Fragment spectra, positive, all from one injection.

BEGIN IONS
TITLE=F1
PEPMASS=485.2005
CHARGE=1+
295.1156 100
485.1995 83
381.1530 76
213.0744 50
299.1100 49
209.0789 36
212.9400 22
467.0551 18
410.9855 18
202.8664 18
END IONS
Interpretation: C21H34NaO11+; most likely C21H34O11 as [M+Na]+. No structure assigned. Likely class: Carboxylic acids and derivatives. Confidence 0.95. tR 5.4 min. CE 30.
Chance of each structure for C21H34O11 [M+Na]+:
- COC(=O)CC(C)OC(=O)CC(C)OC(=O)CC(C)OC(=O)CC(C)OC(=O)CC(C)O (in silico), p=0.23
- other, p=0.77

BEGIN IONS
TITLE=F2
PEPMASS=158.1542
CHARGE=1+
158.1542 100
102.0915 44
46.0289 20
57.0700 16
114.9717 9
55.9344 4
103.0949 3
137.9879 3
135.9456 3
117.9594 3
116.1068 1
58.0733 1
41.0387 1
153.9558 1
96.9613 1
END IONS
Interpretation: Assigned ions: 102.0915 C5H12NO+, 57.0700 C4H9+, 46.0289 CH4NO+. C9H20NO+; most likely C9H19NO as [M+H]+. No structure assigned. Confidence 0.95. tR 5.5 min. CE 30.

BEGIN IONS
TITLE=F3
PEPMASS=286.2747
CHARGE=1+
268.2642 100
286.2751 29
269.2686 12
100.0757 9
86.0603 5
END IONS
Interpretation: Main product ions: 268.2642 C17H34NO+, 100.0757 C5H10NO+, 86.0603 C4H8NO+. C17H36NO2+; most likely C17H35NO2 as [M+H]+. No structure assigned. Confidence 0.88. tR 5.4 min. CE 30.

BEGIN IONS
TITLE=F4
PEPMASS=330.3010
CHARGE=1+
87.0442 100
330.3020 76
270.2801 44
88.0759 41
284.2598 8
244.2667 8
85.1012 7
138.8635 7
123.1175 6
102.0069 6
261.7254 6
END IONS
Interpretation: Assigned ions: 284.2598 C17H34NO2+, 270.2801 C17H36NO+, 88.0759 C4H10NO+, 87.0442 C4H7O2+. Ion formula C19H40NO3+; adduct and structure open. Confidence 0.98. tR 5.4 min. CE 30.
Chance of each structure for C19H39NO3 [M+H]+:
- CCCCCCCCCCCCCN(CCO)CCOC(C)=O (in silico), p=0.14
- other, p=0.86

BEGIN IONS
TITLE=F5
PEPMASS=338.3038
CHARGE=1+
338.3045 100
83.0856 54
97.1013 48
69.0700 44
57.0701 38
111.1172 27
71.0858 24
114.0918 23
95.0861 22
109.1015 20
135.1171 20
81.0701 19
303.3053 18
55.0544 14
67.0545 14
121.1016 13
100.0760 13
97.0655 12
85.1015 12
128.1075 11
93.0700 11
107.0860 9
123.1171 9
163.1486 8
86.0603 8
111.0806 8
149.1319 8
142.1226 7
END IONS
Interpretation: Ion formula C19H41NNaO2+; adduct and structure open. This ion alone may not settle the call. Confidence 0.98. tR 5.7 min. CE 30.

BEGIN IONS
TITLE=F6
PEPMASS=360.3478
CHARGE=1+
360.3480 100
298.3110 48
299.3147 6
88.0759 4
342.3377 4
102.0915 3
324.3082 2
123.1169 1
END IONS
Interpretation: Fragment formulas: 298.3110 C19H40NO+, 88.0759 C4H10NO+. C21H46NO3+; most likely C21H45NO3 as [M+H]+. No structure assigned. Confidence 0.88. tR 5.7 min. CE 30.
Chance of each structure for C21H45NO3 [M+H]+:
- CCCCCCCCCCCCCCCN(CCO)CCOCCO (in silico), p=0.21
- other, p=0.79

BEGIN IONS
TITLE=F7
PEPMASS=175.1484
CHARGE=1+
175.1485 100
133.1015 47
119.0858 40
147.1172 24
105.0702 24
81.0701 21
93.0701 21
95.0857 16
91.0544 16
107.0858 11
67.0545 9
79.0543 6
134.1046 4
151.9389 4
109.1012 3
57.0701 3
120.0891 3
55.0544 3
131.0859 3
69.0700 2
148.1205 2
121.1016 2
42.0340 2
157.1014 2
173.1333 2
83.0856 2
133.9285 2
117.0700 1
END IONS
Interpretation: Ion formula C13H19+; adduct and structure open. Possibly formed in the source. Confidence 1.00. tR 5.4 min. CE 30.

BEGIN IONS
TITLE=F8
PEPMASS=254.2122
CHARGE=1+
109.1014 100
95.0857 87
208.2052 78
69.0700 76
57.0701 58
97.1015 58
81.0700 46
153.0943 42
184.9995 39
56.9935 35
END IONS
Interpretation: Main product ions: 109.1014 C8H13+, 97.1015 C7H13+, 95.0857 C7H11+, 81.0700 C6H9+, 69.0700 C5H9+, 57.0701 C4H9+. Ion formula C15H28NO2+; adduct and structure open. Confidence 1.00. tR 5.4 min. CE 30.

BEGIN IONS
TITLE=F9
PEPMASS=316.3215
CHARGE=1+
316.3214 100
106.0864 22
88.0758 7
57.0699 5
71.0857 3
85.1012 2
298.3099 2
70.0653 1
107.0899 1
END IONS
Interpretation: Fragment formulas: 71.0857 C5H11+, 57.0699 C4H9+. Ion formula C19H42NO2+; adduct and structure open. Confidence 1.00. tR 5.7 min. CE 30.

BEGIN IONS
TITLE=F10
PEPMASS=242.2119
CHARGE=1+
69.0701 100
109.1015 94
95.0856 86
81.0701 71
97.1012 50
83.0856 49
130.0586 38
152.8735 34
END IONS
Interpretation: Main product ions: 109.1015 C8H13+, 97.1012 C7H13+, 95.0856 C7H11+, 83.0856 C6H11+, 81.0701 C6H9+, 69.0701 C5H9+. C14H28NO2+; most likely C14H24O2 as [M+NH4]+. No structure assigned. Confidence 0.76. tR 5.6 min. CE 30.

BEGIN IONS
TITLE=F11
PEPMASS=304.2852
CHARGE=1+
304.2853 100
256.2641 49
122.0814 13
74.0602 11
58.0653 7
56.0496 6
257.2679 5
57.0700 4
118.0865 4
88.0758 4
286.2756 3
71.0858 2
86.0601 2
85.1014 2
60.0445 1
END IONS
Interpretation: Peaks explained: 256.2641 C16H34NO+, 122.0814 C4H12NO3+, 74.0602 C3H8NO+, 58.0653 C3H8N+, 57.0700 C4H9+, 56.0496 C3H6N+. Ion formula C17H38NO3+; adduct and structure open. Likely class: Organonitrogen compounds. Confidence 0.98. tR 5.4 min. CE 30.

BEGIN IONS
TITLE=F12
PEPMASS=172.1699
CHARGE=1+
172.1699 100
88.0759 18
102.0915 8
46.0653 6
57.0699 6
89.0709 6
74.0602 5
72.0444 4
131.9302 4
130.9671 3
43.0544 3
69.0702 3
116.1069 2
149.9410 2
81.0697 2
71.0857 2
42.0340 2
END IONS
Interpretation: Fragments: 102.0915 C5H12NO+, 88.0759 C4H10NO+, 57.0699 C4H9+, 46.0653 C2H8N+. C10H22NO+; most likely C10H21NO as [M+H]+. No structure assigned. Confidence 1.00. tR 5.7 min. CE 30.
Chance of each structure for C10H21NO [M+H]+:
- Decanamide, CCCCCCCCCC(N)=O, p=0.35
- other, p=0.65

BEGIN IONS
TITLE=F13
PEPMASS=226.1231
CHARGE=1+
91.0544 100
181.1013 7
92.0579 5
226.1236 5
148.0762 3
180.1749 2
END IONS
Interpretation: Fragment formulas: 181.1013 C14H13+, 91.0544 C7H7+. Ion formula C15H16NO+; adduct and structure open. Confidence 1.00. tR 5.7 min. CE 30.

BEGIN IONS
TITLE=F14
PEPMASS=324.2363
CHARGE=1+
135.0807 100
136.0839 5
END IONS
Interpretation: Ion C19H34NOS+; neutral C19H33NOS, RDBE 4; structure open. tR 5.4 min. CE 30.

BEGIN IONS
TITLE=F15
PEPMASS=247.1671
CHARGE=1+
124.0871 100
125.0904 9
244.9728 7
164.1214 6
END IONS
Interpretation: Ion formula C14H24NaO2+; adduct and structure open. This ion alone may not settle the call. Confidence 0.98. tR 5.6 min. CE 30.

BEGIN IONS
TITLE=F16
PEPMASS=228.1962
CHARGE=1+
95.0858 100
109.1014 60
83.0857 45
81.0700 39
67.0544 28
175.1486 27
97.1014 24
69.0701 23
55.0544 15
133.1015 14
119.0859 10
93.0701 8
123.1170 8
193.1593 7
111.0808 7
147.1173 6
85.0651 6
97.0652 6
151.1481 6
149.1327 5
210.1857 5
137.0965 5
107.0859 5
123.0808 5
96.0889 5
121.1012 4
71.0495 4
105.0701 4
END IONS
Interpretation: Ion formula C13H26NO2+; adduct and structure open. Likely class: Fatty Acyls. Confidence 1.00. tR 5.4 min. CE 30.

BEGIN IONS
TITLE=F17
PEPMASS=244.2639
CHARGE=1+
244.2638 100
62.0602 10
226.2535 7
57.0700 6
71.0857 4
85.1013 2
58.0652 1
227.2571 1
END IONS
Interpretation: Main product ions: 226.2535 C15H32N+, 62.0602 C2H8NO+. C15H34NO+; most likely C15H33NO as [M+H]+. No structure assigned. Confidence 0.96. tR 5.3 min. CE 30.

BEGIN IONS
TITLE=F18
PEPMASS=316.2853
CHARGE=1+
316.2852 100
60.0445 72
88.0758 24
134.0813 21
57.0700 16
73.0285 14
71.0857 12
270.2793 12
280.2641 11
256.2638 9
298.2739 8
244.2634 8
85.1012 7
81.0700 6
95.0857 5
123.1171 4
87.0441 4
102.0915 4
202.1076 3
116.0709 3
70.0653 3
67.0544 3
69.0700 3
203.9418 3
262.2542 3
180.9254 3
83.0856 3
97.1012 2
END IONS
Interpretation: Assigned ions: 88.0758 C4H10NO+, 60.0445 C2H6NO+. C18H38NO3+; most likely C18H37NO3 as [M+H]+. No structure assigned. Confidence 0.78. tR 5.4 min. CE 30.

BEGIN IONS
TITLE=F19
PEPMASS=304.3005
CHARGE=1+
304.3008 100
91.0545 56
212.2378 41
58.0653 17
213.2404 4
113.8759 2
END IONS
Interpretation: Peaks explained: 212.2378 C14H30N+, 91.0545 C7H7+. Ion formula C21H38N+; adduct and structure open. Likely class: Benzene and substituted derivatives. Confidence 1.00. tR 5.7 min. CE 30.

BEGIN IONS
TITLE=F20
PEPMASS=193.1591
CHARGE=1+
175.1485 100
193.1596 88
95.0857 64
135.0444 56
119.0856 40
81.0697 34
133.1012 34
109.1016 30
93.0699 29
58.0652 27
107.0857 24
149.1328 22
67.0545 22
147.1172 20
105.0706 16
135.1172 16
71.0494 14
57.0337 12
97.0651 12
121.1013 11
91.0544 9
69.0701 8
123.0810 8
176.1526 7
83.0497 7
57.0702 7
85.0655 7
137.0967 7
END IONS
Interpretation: Assigned ions: 175.1485 C13H19+, 119.0856 C9H11+, 95.0857 C7H11+. Ion formula C13H21O+; adduct and structure open. Possibly formed in the source. Confidence 1.00. tR 5.4 min. CE 30.

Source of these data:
Instrument: Thermo Orbitrap Exploris 120
Group: psychrophile
Strain: isolate A40
Material: sterilized milk culture
Method: positive ion mode
Treatment: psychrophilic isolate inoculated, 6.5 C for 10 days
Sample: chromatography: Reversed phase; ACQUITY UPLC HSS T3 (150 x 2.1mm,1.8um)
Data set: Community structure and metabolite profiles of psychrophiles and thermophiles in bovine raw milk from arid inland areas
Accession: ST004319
